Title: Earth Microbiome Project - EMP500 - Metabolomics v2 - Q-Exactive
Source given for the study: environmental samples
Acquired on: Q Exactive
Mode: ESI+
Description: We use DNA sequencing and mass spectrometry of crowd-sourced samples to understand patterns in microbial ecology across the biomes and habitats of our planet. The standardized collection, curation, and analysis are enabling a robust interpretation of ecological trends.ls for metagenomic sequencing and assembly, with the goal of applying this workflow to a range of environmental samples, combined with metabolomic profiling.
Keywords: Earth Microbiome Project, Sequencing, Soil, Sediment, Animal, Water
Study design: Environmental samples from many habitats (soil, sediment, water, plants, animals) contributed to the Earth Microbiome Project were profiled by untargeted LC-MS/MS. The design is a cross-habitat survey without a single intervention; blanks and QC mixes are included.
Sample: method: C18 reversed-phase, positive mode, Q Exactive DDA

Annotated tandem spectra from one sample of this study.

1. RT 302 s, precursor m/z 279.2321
(81.0701,100.0) [C6H9+]
(95.0856,90.9) [C7H11+]
(67.0546,67.2) [C5H7+]
(109.1012,53.7) [C8H13+]
(279.2321,40.8) [C18H31O2+ (precursor)]
(123.1169,30.2) [C9H15+]
(121.1012,26.6)
(151.1119,25.2) [C10H15O+]
(93.0700,24.8) [C7H9+]
(107.0856,23.8) [C8H11+]
(138.0633,19.8)
(69.0702,19.5) [C5H9+]
(163.1118,19.4) [C11H15O+]
(261.1850,18.4)
Call: Composition C18H31O2+; not identified further.

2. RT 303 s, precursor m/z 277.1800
(137.0597,100.0) [C8H9O2+]
(81.0700,17.7) [C6H9+]
(111.0440,12.2) [C6H7O2+]
(121.1011,11.9)
(135.1168,10.6) [C10H15+]
(93.0699,9.2) [C7H9+]
(107.0855,7.6) [C8H11+]
(95.0855,7.5) [C7H11+]
(109.0648,7.5) [C7H9O+]
(277.1798,6.7) [C17H25O3+ (precursor)]
(67.0546,6.3) [C5H7+]
(147.1168,6.0) [C11H15+]
(161.0961,5.6) [C11H13O+]
(231.1745,5.5) [C16H23O+]
Call: Composition C17H25O3+; not identified further.

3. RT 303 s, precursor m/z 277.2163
(137.0597,100.0) [C8H9O2+]
(81.0700,16.7) [C6H9+]
(277.2162,14.5) [C18H29O2+ (precursor)]
(121.1011,13.0)
(111.0440,12.9) [C6H7O2+]
(135.1168,10.5) [C10H15+]
(93.0699,8.6) [C7H9+]
(95.0855,7.7) [C7H11+]
(107.0855,7.4) [C8H11+]
(109.0648,6.6) [C7H9O+]
(67.0546,6.4) [C5H7+]
(147.1167,6.2) [C11H15+]
(231.1743,5.9) [C16H23O+]
(161.0961,5.9) [C11H13O+]
Call: Composition C18H29O2+; not identified further. Class: Fatty Acyls.

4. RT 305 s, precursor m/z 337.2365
(337.2357,100.0) [C20H33O4+ (precursor)]
(95.0855,14.5) [C7H11+]
(81.0698,13.0) [C6H9+]
(107.0854,11.7) [C8H11+]
(319.2262,11.6) [C20H31O3+]
(167.1068,10.7) [C10H15O2+]
(121.1014,10.5)
(93.0699,8.7) [C7H9+]
(105.0699,7.7) [C8H9+]
(125.0961,7.2) [C8H13O+]
(109.1014,7.0) [C8H13+]
(135.1169,6.4) [C10H15+]
(145.1011,6.3) [C11H13+]
(147.1169,6.1) [C11H15+]
Call: Composition C20H33O4+; not identified further.

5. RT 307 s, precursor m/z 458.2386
(149.0598,100.0) [C9H9O2+]
(163.0755,39.7) [C10H11O2+]
(59.0496,28.4) [C3H7O+]
(105.0335,19.2) [C7H5O+]
(173.0809,15.0) [C8H13O4+]
(117.0912,14.2) [C6H13O2+]
(193.0861,13.9) [C11H13O3+]
(115.0388,6.7) [C5H7O3+]
(159.0652,6.6) [C7H11O4+]
(95.0855,5.4) [C7H11+]
(89.0597,4.6) [C4H9O2+]
(93.0699,4.1) [C7H9+]
(365.1593,4.1) [C19H25O7+]
(127.0753,3.4)
Call: Ion C22H36NO9+, likely [M+NH4]+ of C22H32O9; structure open. Class: Benzene and substituted derivatives.

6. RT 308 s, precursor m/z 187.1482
(187.1481,100.0) [C14H19+ (precursor)]
(145.1012,41.5) [C11H13+]
(131.0855,31.1) [C10H11+]
(159.1169,13.8) [C12H15+]
(119.0855,7.3) [C9H11+]
(81.0700,7.3) [C6H9+]
(93.0699,7.3) [C7H9+]
(105.0699,7.0) [C8H9+]
(107.0855,4.8) [C8H11+]
(95.0855,4.6) [C7H11+]
(117.0699,3.7) [C9H9+]
(133.1012,3.0) [C10H13+]
(91.0543,2.9) [C7H7+]
(79.0544,1.9) [C6H7+]
Call: Composition C14H19+; not identified further.

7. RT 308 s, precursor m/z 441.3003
(227.1433,100.0) [C16H19O+]
(273.1486,89.7) [C17H21O3+]
(441.2997,72.2) [C28H41O4+ (precursor)]
(109.1012,63.9) [C8H13+]
(285.1486,60.9) [C18H21O3+]
(95.0856,56.6) [C7H11+]
(239.1432,48.6) [C17H19O+]
(81.0700,44.7) [C6H9+]
(107.0856,43.9) [C8H11+]
(121.1012,42.6)
(119.0855,38.0) [C9H11+]
(133.1012,37.7) [C10H13+]
(233.1172,36.7) [C14H17O3+]
(177.1637,35.5) [C13H21+]
Call: Composition C28H41O4+; not identified further.

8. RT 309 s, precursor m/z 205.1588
(205.1587,100.0) [C14H21O+ (precursor)]
(187.1481,75.3) [C14H19+]
(145.1011,32.5) [C11H13+]
(161.1325,24.8) [C12H17+]
(107.0855,23.1) [C8H11+]
(131.0856,20.7) [C10H11+]
(93.0699,20.1) [C7H9+]
(159.1169,18.9) [C12H15+]
(95.0855,18.4) [C7H11+]
(105.0698,15.2) [C8H9+]
(81.0700,15.0) [C6H9+]
(147.1169,14.6) [C11H15+]
(121.1012,13.6)
(119.0856,11.8) [C9H11+]
Call: Composition C14H21O+; not identified further.

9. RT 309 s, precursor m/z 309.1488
(309.1472,100.0) [C20H21O3+ (precursor)]
(137.0597,90.2) [C8H9O2+]
(162.0675,89.0) [C10H10O2+•]
(133.0648,71.4) [C9H9O+]
(107.0492,66.8) [C7H7O+]
(235.0755,59.5) [C16H11O2+]
(161.0597,50.9) [C10H9O2+]
(229.0860,29.5) [C14H13O3+]
(185.0960,29.1) [C13H13O+]
(147.0441,28.8) [C9H7O2+]
(267.1015,27.5) [C17H15O3+]
(147.0805,26.5) [C10H11O+]
(277.1223,26.0) [C19H17O2+]
(105.0699,24.7) [C8H9+]
Call: Composition C20H21O3+; not identified further.

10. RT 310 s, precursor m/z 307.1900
(307.1883,100.0) [C18H27O4+ (precursor)]
(95.0855,27.6) [C7H11+]
(81.0700,24.6) [C6H9+]
(289.1797,23.1) [C18H25O3+]
(109.1014,20.5) [C8H13+]
(107.0856,13.9) [C8H11+]
(121.1012,13.9)
(69.0702,11.4) [C5H9+]
(93.0699,11.1) [C7H9+]
(123.1167,10.8) [C9H15+]
(191.1068,9.6) [C12H15O2+]
(67.0546,9.5) [C5H7+]
(163.1116,8.8) [C11H15O+]
(135.0805,8.6) [C9H11O+]
Call: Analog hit: FA 18:3;O2 | [M+H-H2O]+ | delta +13.9793 | +O -H2. Ion formula C18H27O4+. The link is tentative.

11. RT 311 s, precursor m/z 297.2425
(95.0855,100.0) [C7H11+]
(81.0700,96.2) [C6H9+]
(279.2320,88.3) [C18H31O2+]
(109.1012,79.6) [C8H13+]
(67.0546,78.8) [C5H7+]
(135.1167,53.1) [C10H15+]
(107.0856,49.3) [C8H11+]
(69.0702,46.3) [C5H9+]
(97.1013,45.8) [C7H13+]
(261.2213,42.3) [C18H29O+]
(93.0699,38.8) [C7H9+]
(125.0962,35.4) [C8H13O+]
(123.1170,33.2) [C9H15+]
(121.1011,32.3)
Call: Composition C18H33O3+; not identified further.

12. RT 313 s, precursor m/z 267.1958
(267.1954,100.0) [C16H27O3+ (precursor)]
(249.1849,87.7) [C16H25O2+]
(123.0804,38.3) [C8H11O+]
(81.0701,36.0) [C6H9+]
(95.0855,30.6) [C7H11+]
(109.0647,29.2) [C7H9O+]
(107.0857,25.9) [C8H11+]
(93.0700,24.7) [C7H9+]
(119.0853,22.2) [C9H11+]
(71.0494,21.3) [C4H7O+]
(69.0702,20.6) [C5H9+]
(109.1011,18.1) [C8H13+]
(121.1013,17.4)
(67.0546,16.2) [C5H7+]
Call: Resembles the [M+H]+ spectrum of FA 18:3;O (m/z 295.2268); the precursor differs by -C2H4. That gives C16H26O3 ([M+H]+). Suggests C2H4 fewer (chain two carbons shorter). The scaffold is a hypothesis.

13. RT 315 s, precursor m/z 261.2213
(261.2211,100.0) [C18H29O+ (precursor)]
(163.1116,36.8) [C11H15O+]
(243.2106,31.8) [C18H27+]
(81.0700,23.1) [C6H9+]
(69.0701,21.7) [C5H9+]
(95.0854,21.5) [C7H11+]
(121.1011,20.7)
(133.1012,18.1) [C10H13+]
(147.1166,17.5) [C11H15+]
(107.0855,17.4) [C8H11+]
(93.0699,16.6) [C7H9+]
(119.0855,15.6) [C9H11+]
(67.0545,15.4) [C5H7+]
(135.1167,14.5) [C10H15+]
Call: Composition C18H29O+; not identified further.

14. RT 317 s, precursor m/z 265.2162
(81.0700,100.0) [C6H9+]
(67.0545,91.6) [C5H7+]
(265.2161,79.9) [C17H29O2+ (precursor)]
(95.0855,72.8) [C7H11+]
(109.1011,46.8) [C8H13+]
(123.1167,46.6) [C9H15+]
(121.1010,16.2)
(93.0699,15.6) [C7H9+]
(107.0855,15.3) [C8H11+]
(173.1322,14.6)
(135.1165,12.2) [C10H15+]
(149.1326,11.9) [C11H17+]
(131.0854,10.6) [C10H11+]
(69.0701,10.2) [C5H9+]
Call: Composition C17H29O2+; not identified further.

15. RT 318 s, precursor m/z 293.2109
(293.2108,100.0) [C18H29O3+ (precursor)]
(275.2004,72.5) [C18H27O2+]
(163.1116,68.7) [C11H15O+]
(81.0700,51.6) [C6H9+]
(151.1117,49.9) [C10H15O+]
(95.0855,44.7) [C7H11+]
(93.0699,43.5) [C7H9+]
(177.1272,39.4) [C12H17O+]
(107.0855,37.4) [C8H11+]
(95.0491,35.8) [C6H7O+]
(67.0546,35.6) [C5H7+]
(107.0491,35.5) [C7H7O+]
(71.0858,34.8) [C5H11+]
(133.1010,31.3) [C10H13+]
Call: Composition C18H29O3+; not identified further.

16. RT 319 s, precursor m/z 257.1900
(257.1898,100.0) [C18H25O+ (precursor)]
(199.1480,38.3) [C15H19+]
(121.1011,32.7)
(173.1323,20.8) [C13H17+]
(145.1012,20.1) [C11H13+]
(157.1010,18.9) [C12H13+]
(159.1169,17.0) [C12H15+]
(239.1795,16.9) [C18H23+]
(95.0854,14.9) [C7H11+]
(183.1164,12.2) [C14H15+]
(143.0856,12.0) [C11H11+]
(131.0854,11.6) [C10H11+]
(197.1323,11.6) [C15H17+]
(171.1167,11.3) [C13H15+]
Call: Composition C18H25O+; not identified further. Class: Prenol lipids.

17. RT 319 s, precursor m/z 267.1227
(107.0491,100.0) [C7H7O+]
(267.1227,38.0) [C14H19O5+ (precursor)]
(83.0492,18.5) [C5H7O+]
(71.0494,12.6) [C4H7O+]
(101.0597,8.0) [C5H9O2+]
(151.1116,5.9)
(159.0804,5.7)
(121.0648,4.3) [C8H9O+]
(249.1851,4.0)
(95.0855,3.9)
(161.0809,3.6)
(81.0700,3.3)
(71.0858,3.0)
(55.0547,3.0) [C4H7+]
Call: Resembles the [M+H-H2O]+ spectrum of Phomopsolid B (CC=C(C)C(=O)OC1C=CC(=O)OC1C=CC(O)C(C)O, m/z 279.1227); the precursor differs by -C. Ion formula C14H19O5+. Treat the relationship as a lead only.

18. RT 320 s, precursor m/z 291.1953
(245.1535,100.0) [C16H21O2+]
(291.1949,92.8) [C18H27O3+ (precursor)]
(199.1480,68.0) [C15H19+]
(273.1848,29.5) [C18H25O2+]
(93.0698,23.6) [C7H9+]
(81.0700,22.9) [C6H9+]
(105.0698,18.5) [C8H9+]
(121.1012,18.5)
(95.0855,17.7) [C7H11+]
(107.0854,17.5) [C8H11+]
(119.0857,16.5) [C9H11+]
(109.1012,15.3) [C8H13+]
(149.0960,15.2) [C10H13O+]
(135.0803,14.9) [C9H11O+]
Call: Composition C18H27O3+; not identified further.

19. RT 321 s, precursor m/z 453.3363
(201.1636,100.0) [C15H21+]
(189.1637,83.8) [C14H21+]
(119.0855,74.0) [C9H11+]
(107.0855,73.2) [C8H11+]
(95.0855,61.2) [C7H11+]
(219.1743,60.5) [C15H23O+]
(121.1012,51.0)
(109.1012,50.4) [C8H13+]
(133.1010,50.1) [C10H13+]
(159.1169,50.1) [C12H15+]
(407.3311,48.4) [C29H43O+]
(145.1011,45.6) [C11H13+]
(187.1481,45.4) [C14H19+]
(81.0701,44.2) [C6H9+]
Call: Composition C30H45O3+; not identified further.

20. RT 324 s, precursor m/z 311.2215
(95.0854,100.0) [C7H11+]
(81.0700,87.1) [C6H9+]
(275.2000,68.3) [C18H27O2+]
(293.2112,62.3) [C18H29O3+]
(93.0700,60.6) [C7H9+]
(155.1065,59.7) [C9H15O2+]
(127.1116,58.9) [C8H15O+]
(109.1012,58.8) [C8H13+]
(107.0856,55.1) [C8H11+]
(67.0546,49.8) [C5H7+]
(119.0855,43.4) [C9H11+]
(125.0960,40.4) [C8H13O+]
(99.0439,39.4) [C5H7O2+]
(105.0699,38.6) [C8H9+]
Call: Composition C18H31O4+; not identified further.
